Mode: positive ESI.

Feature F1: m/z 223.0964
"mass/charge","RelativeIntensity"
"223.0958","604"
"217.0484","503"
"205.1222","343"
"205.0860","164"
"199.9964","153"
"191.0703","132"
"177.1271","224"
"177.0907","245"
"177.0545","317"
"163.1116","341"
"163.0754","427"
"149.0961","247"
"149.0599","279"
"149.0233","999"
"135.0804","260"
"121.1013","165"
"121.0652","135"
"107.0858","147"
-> Ion formula C12H15O4+; adduct and structure open. Eluted at 891 s.
Peaks:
  107.0858 C8H11+ (loss of C4H4O4)
  121.0652 C8H9O+ (loss of C4H6O3)
  121.1013 C9H13+ (loss of C3H2O4)
  135.0804 C9H11O+ (loss of C3H4O3)
  149.0233 C8H5O3+ (loss of C4H10O)
  149.0599 C9H9O2+ (loss of C3H6O2)
  149.0961 C10H13O+ (loss of C2H2O3)
  163.0754 C10H11O2+ (loss of C2H4O2)
  177.0545 C10H9O3+ (loss of C2H6O)
  177.0907 C11H13O2+ (loss of CH2O2)
  191.0703 C11H11O3+ (loss of CH4O)
  205.0860 C12H13O3+ (loss of H2O)
  223.0958 C12H15O4+ (precursor)

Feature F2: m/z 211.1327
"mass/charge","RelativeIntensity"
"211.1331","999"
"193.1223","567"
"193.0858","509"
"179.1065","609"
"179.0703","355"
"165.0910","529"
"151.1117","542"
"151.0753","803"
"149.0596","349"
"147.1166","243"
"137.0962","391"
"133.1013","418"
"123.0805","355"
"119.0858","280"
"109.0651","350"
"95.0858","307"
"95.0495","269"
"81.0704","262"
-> Ion formula C12H19O3+; adduct and structure open. Eluted at 897 s.
Peaks:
  81.0704 C6H9+ (loss of C6H10O3)
  95.0495 C6H7O+ (loss of C6H12O2)
  95.0858 C7H11+ (loss of C5H8O3)
  109.0651 C7H9O+ (loss of C5H10O2)
  119.0858 C9H11+ (loss of C3H8O3)
  123.0805 C8H11O+ (loss of C4H8O2)
  133.1013 C10H13+ (loss of C2H6O3)
  137.0962 C9H13O+ (loss of C3H6O2)
  147.1166 C11H15+ (loss of CH2O2 + H2O)
  149.0596 C9H9O2+ (loss of C3H10O)
  151.0753 C9H11O2+ (loss of C3H8O)
  151.1117 C10H15O+ (loss of C2H4O2)
  165.0910 C10H13O2+ (loss of C2H6O)
  179.1065 C11H15O2+ (loss of CH4O)
  193.1223 C12H17O2+ (loss of H2O)
  211.1331 C12H19O3+ (precursor)

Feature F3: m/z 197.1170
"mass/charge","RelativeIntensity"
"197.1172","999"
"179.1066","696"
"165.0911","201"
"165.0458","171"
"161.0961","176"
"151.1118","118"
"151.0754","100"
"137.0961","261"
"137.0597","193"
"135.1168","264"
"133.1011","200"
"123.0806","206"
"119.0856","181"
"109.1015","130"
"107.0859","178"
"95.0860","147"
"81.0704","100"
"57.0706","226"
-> C11H17O3+; most likely C11H16O3 as [M+H]+. No structure assigned. Eluted at 904 s.
Structure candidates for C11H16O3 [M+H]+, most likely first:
  20% Loliolide, CC1(C)CC(O)CC2(C)OC(=O)C=C12
  80% something else
Peaks:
  57.0706 C4H9+ (loss of C7H8O3)
  81.0704 C6H9+ (loss of C5H8O3)
  95.0860 C7H11+ (loss of C4H6O3)
  107.0859 C8H11+ (loss of C3H6O3)
  109.1015 C8H13+ (loss of C3H4O3)
  119.0856 C9H11+ (loss of C2H6O3)
  123.0806 C8H11O+ (loss of C3H6O2)
  133.1011 C10H13+ (loss of CH2O2 + H2O)
  135.1168 C10H15+ (loss of CH2O3)
  137.0597 C8H9O2+ (loss of C3H8O)
  137.0961 C9H13O+ (loss of C2H4O2)
  151.0754 C9H11O2+ (loss of C2H6O)
  151.1118 C10H15O+ (loss of CH2O2)
  161.0961 C11H13O+ (loss of 2 H2O)
  165.0911 C10H13O2+ (loss of CH4O)
  179.1066 C11H15O2+ (loss of H2O)
  197.1172 C11H17O3+ (precursor)

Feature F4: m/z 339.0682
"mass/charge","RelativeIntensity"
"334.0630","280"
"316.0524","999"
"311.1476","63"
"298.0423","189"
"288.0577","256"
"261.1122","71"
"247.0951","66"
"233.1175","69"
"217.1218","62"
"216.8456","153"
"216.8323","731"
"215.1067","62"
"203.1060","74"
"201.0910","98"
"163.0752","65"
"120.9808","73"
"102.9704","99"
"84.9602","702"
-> No annotation. Eluted at 908 s.

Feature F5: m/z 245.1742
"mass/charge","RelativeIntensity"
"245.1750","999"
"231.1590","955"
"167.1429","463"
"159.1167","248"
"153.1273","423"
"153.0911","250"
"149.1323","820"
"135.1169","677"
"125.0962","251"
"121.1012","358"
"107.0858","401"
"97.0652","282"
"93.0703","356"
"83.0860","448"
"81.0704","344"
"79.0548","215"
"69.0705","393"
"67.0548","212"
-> C13H25O4+; most likely C13H24O4 as [M+H]+. No structure assigned. Eluted at 913 s.
Structure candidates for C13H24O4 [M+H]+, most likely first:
  20% Brassylic acid, O=C(O)CCCCCCCCCCCC(=O)O
  16% 12-methoxy-12-oxododecanoic acid, COC(=O)CCCCCCCCCCC(=O)O
  64% something else
Peaks:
  67.0548 C5H7+ (loss of C8H18O4)
  69.0705 C5H9+ (loss of C8H16O4)
  79.0548 C6H7+ (loss of C7H18O4)
  81.0704 C6H9+ (loss of C7H16O4)
  83.0860 C6H11+ (loss of C7H14O4)
  93.0703 C7H9+ (loss of C6H16O4)
  97.0652 C6H9O+ (loss of C7H16O3)
  107.0858 C8H11+ (loss of C5H14O4)
  121.1012 C9H13+ (loss of C4H12O4)
  125.0962 C8H13O+ (loss of C5H12O3)
  135.1169 C10H15+ (loss of C3H10O4)
  149.1323 C11H17+ (loss of C2H8O4)
  153.1273 C10H17O+ (loss of C3H8O3)
  159.1167 C12H15+ (loss of CH10O4)
  167.1429 C11H19O+ (loss of C2H6O3)
  231.1590 C12H23O4+ (loss of CH2)
  245.1750 C13H25O4+ (precursor)

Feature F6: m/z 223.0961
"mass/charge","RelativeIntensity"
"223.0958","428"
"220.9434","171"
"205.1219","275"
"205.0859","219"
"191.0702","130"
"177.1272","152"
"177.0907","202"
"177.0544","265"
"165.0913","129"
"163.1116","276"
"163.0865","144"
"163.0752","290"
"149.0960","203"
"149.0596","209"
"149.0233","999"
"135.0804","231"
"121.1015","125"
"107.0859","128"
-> Ion formula C12H15O4+; adduct and structure open. Eluted at 915 s.
Peaks:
  107.0859 C8H11+ (loss of C4H4O4)
  121.1015 C9H13+ (loss of C3H2O4)
  135.0804 C9H11O+ (loss of C3H4O3)
  149.0233 C8H5O3+ (loss of C4H10O)
  149.0596 C9H9O2+ (loss of C3H6O2)
  149.0960 C10H13O+ (loss of C2H2O3)
  163.0752 C10H11O2+ (loss of C2H4O2)
  165.0913 C10H13O2+ (loss of C2H2O2)
  177.0544 C10H9O3+ (loss of C2H6O)
  177.0907 C11H13O2+ (loss of CH2O2)
  191.0702 C11H11O3+ (loss of CH4O)
  205.0859 C12H13O3+ (loss of H2O)
  223.0958 C12H15O4+ (precursor)

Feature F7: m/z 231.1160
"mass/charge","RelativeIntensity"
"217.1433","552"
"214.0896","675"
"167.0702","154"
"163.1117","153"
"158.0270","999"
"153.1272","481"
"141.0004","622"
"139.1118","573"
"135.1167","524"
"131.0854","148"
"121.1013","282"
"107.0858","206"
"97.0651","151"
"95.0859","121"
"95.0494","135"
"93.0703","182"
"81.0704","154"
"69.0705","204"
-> Best ion formula, uncertain: C10H19N2O2S+. Eluted at 928 s.
Peaks:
  69.0705 C5H9+ (loss of C5H10N2O2S)
  81.0704 C6H9+ (loss of C4H10N2O2S)
  93.0703 C7H9+ (loss of C3H10N2O2S)
  95.0494 C6H7O+ (loss of C4H12N2OS)
  95.0859 C7H11+ (loss of C3H8N2O2S)
  97.0651 C6H9O+ (loss of C4H10N2OS)
  107.0858 C8H11+ (loss of C2H8N2O2S)
  121.1013 C9H13+ (loss of CH6N2O2S)
  131.0854 C10H11+ (loss of H8N2O2S)
  135.1167 C10H15+ (loss of H4N2O2S)
  139.1118 C9H15O+ (loss of CH4N2OS)
  153.1272 C10H17O+ (loss of H2N2OS)
  158.0270 C6H8NO2S+ (loss of C4H11N)
  214.0896 C10H16NO2S+ (loss of NH3)

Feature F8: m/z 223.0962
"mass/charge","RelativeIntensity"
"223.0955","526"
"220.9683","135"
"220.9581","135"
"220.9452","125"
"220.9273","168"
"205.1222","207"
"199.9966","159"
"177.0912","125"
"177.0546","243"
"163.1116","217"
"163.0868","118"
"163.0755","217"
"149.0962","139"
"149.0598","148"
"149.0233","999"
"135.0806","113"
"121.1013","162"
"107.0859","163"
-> Ion formula C12H15O4+; adduct and structure open. Eluted at 933 s.
Structure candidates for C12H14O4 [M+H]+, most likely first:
  24% Diethyl phthalate, CCOC(=O)c1ccccc1C(=O)OCC
  76% something else
Peaks:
  107.0859 C8H11+ (loss of C4H4O4)
  121.1013 C9H13+ (loss of C3H2O4)
  135.0806 C9H11O+ (loss of C3H4O3)
  149.0233 C8H5O3+ (loss of C4H10O)
  149.0598 C9H9O2+ (loss of C3H6O2)
  149.0962 C10H13O+ (loss of C2H2O3)
  163.0755 C10H11O2+ (loss of C2H4O2)
  177.0546 C10H9O3+ (loss of C2H6O)
  177.0912 C11H13O2+ (loss of CH2O2)
  223.0955 C12H15O4+ (precursor)

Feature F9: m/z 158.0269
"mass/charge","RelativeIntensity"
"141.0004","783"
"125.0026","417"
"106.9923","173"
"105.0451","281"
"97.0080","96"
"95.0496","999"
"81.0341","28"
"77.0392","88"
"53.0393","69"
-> Ion formula C6H8NO2S+; adduct and structure open. Class: Benzene and substituted derivatives. Eluted at 934 s.
Peaks:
  53.0393 C4H5+ (loss of C2H3NO2S)
  77.0392 C6H5+ (loss of H3NO2S)
  95.0496 C6H7O+ (loss of HNOS)
  141.0004 C6H5O2S+ (loss of NH3)

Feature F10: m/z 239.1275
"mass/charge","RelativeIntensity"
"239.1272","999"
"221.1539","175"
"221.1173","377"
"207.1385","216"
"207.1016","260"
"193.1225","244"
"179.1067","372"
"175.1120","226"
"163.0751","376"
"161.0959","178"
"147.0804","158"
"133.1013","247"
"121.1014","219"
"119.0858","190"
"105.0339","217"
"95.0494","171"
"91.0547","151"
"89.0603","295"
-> C13H19O4+; most likely C13H18O4 as [M+H]+. No structure assigned. Eluted at 935 s.
Peaks:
  89.0603 C4H9O2+ (loss of C9H10O2)
  91.0547 C7H7+ (loss of C6H12O4)
  95.0494 C6H7O+ (loss of C7H12O3)
  105.0339 C7H5O+ (loss of C6H14O3)
  119.0858 C9H11+ (loss of C4H8O4)
  121.1014 C9H13+ (loss of C4H6O4)
  133.1013 C10H13+ (loss of C3H6O4)
  147.0804 C10H11O+ (loss of C3H8O3)
  161.0959 C11H13O+ (loss of C2H6O3)
  163.0751 C10H11O2+ (loss of C3H8O2)
  175.1120 C12H15O+ (loss of CH2O2 + H2O)
  179.1067 C11H15O2+ (loss of C2H4O2)
  193.1225 C12H17O2+ (loss of CH2O2)
  207.1016 C12H15O3+ (loss of CH4O)
  221.1173 C13H17O3+ (loss of H2O)
  239.1272 C13H19O4+ (precursor)

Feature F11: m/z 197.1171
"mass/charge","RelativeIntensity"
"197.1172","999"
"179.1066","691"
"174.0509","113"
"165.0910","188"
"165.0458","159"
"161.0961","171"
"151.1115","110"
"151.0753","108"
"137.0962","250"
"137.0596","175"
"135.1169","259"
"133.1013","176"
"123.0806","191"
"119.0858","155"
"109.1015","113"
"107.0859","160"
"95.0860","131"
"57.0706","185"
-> Tentative: Loliolide (C11H16O3, [M+H]+), CC1(C)CC(O)CC2(C)OC(=O)C=C12, or a close isomer. Belongs to Organoheterocyclic compounds / Benzofurans. Eluted at 939 s.
Peaks:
  95.0860 C7H11+ (loss of C4H6O3)
  107.0859 C8H11+ (loss of C3H6O3)
  109.1015 C8H13+ (loss of C3H4O3)
  119.0858 C9H11+ (loss of C2H6O3)
  123.0806 C8H11O+ (loss of C3H6O2)
  133.1013 C10H13+ (loss of CH2O2 + H2O)
  135.1169 C10H15+ (loss of CH2O3)
  137.0596 C8H9O2+ (loss of C3H8O)
  137.0962 C9H13O+ (loss of C2H4O2)
  151.0753 C9H11O2+ (loss of C2H6O)
  151.1115 C10H15O+ (loss of CH2O2)
  161.0961 C11H13O+ (loss of 2 H2O)
  179.1066 C11H15O2+ (loss of H2O)
  197.1172 C11H17O3+ (precursor)

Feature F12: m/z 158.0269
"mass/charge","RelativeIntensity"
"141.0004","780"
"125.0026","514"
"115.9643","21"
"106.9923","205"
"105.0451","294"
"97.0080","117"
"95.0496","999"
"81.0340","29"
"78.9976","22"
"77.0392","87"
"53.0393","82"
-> Ion formula C6H8NO2S+; adduct and structure open. Class: Benzene and substituted derivatives. Eluted at 943 s.
Peaks:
  53.0393 C4H5+ (loss of C2H3NO2S)
  77.0392 C6H5+ (loss of H3NO2S)
  95.0496 C6H7O+ (loss of HNOS)
  141.0004 C6H5O2S+ (loss of NH3)

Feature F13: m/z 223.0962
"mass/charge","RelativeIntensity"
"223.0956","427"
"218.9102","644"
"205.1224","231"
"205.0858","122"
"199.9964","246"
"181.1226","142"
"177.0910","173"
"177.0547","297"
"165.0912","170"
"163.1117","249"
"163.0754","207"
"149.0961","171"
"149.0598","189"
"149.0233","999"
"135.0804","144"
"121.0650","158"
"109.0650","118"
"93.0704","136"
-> C12H15O4+; most likely C12H14O4 as [M+H]+. No structure assigned. Eluted at 947 s.
Structure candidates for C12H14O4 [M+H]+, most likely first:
  45% Diethyl phthalate, CCOC(=O)c1ccccc1C(=O)OCC
  5% Monobutyl phthalate, CCCCOC(=O)c1ccccc1C(=O)O
  50% something else
Peaks:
  93.0704 C7H9+ (loss of C5H6O4)
  109.0650 C7H9O+ (loss of C5H6O3)
  121.0650 C8H9O+ (loss of C4H6O3)
  135.0804 C9H11O+ (loss of C3H4O3)
  149.0233 C8H5O3+ (loss of C4H10O)
  149.0598 C9H9O2+ (loss of C3H6O2)
  149.0961 C10H13O+ (loss of C2H2O3)
  163.0754 C10H11O2+ (loss of C2H4O2)
  165.0912 C10H13O2+ (loss of C2H2O2)
  177.0547 C10H9O3+ (loss of C2H6O)
  177.0910 C11H13O2+ (loss of CH2O2)
  205.0858 C12H13O3+ (loss of H2O)
  223.0956 C12H15O4+ (precursor)

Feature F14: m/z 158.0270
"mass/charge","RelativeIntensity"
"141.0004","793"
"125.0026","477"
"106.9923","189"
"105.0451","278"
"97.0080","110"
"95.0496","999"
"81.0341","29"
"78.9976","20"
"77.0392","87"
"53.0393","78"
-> Ion formula C6H8NO2S+; adduct and structure open. Eluted at 950 s.
Peaks:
  53.0393 C4H5+ (loss of C2H3NO2S)
  77.0392 C6H5+ (loss of H3NO2S)
  95.0496 C6H7O+ (loss of HNOS)
  141.0004 C6H5O2S+ (loss of NH3)

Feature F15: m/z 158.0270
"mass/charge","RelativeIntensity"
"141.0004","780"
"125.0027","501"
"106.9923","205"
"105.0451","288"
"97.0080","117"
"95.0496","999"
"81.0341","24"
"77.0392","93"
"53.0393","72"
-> Ion formula C6H8NO2S+; adduct and structure open. Class: Benzene and substituted derivatives. Eluted at 956 s.
Peaks:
  53.0393 C4H5+ (loss of C2H3NO2S)
  77.0392 C6H5+ (loss of H3NO2S)
  95.0496 C6H7O+ (loss of HNOS)
  141.0004 C6H5O2S+ (loss of NH3)

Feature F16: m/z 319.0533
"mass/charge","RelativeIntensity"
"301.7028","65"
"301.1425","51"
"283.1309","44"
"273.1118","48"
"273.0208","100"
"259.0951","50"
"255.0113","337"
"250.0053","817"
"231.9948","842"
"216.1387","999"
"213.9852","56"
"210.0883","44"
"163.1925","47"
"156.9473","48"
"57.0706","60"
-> Not annotated. Eluted at 960 s.

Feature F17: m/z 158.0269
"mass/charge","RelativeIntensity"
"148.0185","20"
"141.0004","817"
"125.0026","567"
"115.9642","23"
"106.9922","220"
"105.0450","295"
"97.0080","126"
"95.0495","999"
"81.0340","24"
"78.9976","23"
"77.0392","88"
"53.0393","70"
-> Ion formula C6H8NO2S+; adduct and structure open. Class: Benzene and substituted derivatives. Eluted at 963 s.
Peaks:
  53.0393 C4H5+ (loss of C2H3NO2S)
  77.0392 C6H5+ (loss of H3NO2S)
  95.0495 C6H7O+ (loss of HNOS)
  141.0004 C6H5O2S+ (loss of NH3)

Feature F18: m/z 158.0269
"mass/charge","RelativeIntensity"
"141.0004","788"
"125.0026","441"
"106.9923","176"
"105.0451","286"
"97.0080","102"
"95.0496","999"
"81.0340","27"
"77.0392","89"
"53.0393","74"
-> Ion formula C6H8NO2S+; adduct and structure open. Class: Benzene and substituted derivatives. Eluted at 969 s.
Peaks:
  53.0393 C4H5+ (loss of C2H3NO2S)
  77.0392 C6H5+ (loss of H3NO2S)
  95.0496 C6H7O+ (loss of HNOS)
  141.0004 C6H5O2S+ (loss of NH3)

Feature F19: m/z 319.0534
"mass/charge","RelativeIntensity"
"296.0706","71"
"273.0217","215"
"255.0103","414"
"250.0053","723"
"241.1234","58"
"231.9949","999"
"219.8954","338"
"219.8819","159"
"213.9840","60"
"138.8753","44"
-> Not annotated. Eluted at 972 s.

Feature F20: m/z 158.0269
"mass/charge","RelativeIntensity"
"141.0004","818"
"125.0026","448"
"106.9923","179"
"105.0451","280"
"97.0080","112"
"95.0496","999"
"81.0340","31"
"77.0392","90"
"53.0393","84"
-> Ion formula C6H8NO2S+; adduct and structure open. Eluted at 976 s.
Peaks:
  53.0393 C4H5+ (loss of C2H3NO2S)
  77.0392 C6H5+ (loss of H3NO2S)
  95.0496 C6H7O+ (loss of HNOS)
  141.0004 C6H5O2S+ (loss of NH3)

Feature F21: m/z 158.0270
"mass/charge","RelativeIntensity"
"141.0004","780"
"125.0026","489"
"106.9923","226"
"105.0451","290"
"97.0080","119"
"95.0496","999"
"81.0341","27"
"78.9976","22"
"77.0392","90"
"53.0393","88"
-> Ion formula C6H8NO2S+; adduct and structure open. Class: Benzene and substituted derivatives. Eluted at 984 s.
Peaks:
  53.0393 C4H5+ (loss of C2H3NO2S)
  77.0392 C6H5+ (loss of H3NO2S)
  95.0496 C6H7O+ (loss of HNOS)
  141.0004 C6H5O2S+ (loss of NH3)

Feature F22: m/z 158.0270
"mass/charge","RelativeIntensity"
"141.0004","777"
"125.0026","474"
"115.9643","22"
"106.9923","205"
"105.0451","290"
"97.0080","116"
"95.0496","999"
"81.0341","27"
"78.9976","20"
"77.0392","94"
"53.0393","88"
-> Ion formula C6H8NO2S+; adduct and structure open. Eluted at 990 s.
Peaks:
  53.0393 C4H5+ (loss of C2H3NO2S)
  77.0392 C6H5+ (loss of H3NO2S)
  95.0496 C6H7O+ (loss of HNOS)
  141.0004 C6H5O2S+ (loss of NH3)

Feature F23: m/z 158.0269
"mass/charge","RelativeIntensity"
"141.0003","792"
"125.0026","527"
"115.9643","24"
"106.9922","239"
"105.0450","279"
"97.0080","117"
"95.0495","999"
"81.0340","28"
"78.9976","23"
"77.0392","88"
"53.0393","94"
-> Ion formula C6H8NO2S+; adduct and structure open. Class: Benzene and substituted derivatives. Eluted at 996 s.
Peaks:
  53.0393 C4H5+ (loss of C2H3NO2S)
  77.0392 C6H5+ (loss of H3NO2S)
  95.0495 C6H7O+ (loss of HNOS)
  141.0003 C6H5O2S+ (loss of NH3)

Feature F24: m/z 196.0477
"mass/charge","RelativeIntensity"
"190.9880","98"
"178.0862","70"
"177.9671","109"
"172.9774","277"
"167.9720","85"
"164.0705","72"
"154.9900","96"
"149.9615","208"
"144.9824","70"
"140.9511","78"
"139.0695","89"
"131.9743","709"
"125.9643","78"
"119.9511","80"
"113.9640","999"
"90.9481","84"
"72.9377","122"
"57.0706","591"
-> Not annotated. Eluted at 998 s.

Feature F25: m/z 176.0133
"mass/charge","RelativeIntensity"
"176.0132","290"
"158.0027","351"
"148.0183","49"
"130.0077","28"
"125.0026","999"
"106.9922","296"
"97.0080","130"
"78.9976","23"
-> Not annotated. Eluted at 999 s.

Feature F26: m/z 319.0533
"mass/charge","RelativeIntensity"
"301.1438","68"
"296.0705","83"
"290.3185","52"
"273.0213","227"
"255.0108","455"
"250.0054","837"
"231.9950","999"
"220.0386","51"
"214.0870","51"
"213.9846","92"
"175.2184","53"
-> No annotation. Eluted at 1005 s.

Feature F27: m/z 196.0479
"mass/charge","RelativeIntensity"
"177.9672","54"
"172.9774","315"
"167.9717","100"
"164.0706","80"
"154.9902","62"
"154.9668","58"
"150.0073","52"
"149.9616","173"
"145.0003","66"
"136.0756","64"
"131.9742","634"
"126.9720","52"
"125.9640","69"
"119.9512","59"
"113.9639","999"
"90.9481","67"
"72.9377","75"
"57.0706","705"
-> No confident match or formula. Eluted at 1005 s.

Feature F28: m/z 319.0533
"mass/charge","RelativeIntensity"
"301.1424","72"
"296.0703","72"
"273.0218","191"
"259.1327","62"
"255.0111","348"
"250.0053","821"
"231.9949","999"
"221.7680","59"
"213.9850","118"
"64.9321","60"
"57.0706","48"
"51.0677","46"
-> Not annotated. Eluted at 1017 s.

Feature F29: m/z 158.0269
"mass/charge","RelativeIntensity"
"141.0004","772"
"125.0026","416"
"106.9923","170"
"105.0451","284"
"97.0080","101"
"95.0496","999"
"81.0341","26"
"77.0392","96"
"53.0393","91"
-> Ion formula C6H8NO2S+; adduct and structure open. Class: Benzene and substituted derivatives. Eluted at 1018 s.
Peaks:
  53.0393 C4H5+ (loss of C2H3NO2S)
  77.0392 C6H5+ (loss of H3NO2S)
  95.0496 C6H7O+ (loss of HNOS)
  141.0004 C6H5O2S+ (loss of NH3)

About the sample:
Organism listed for the study: Synechococcus and Environmental
Acquired on: Q-Exactive HF
Preparation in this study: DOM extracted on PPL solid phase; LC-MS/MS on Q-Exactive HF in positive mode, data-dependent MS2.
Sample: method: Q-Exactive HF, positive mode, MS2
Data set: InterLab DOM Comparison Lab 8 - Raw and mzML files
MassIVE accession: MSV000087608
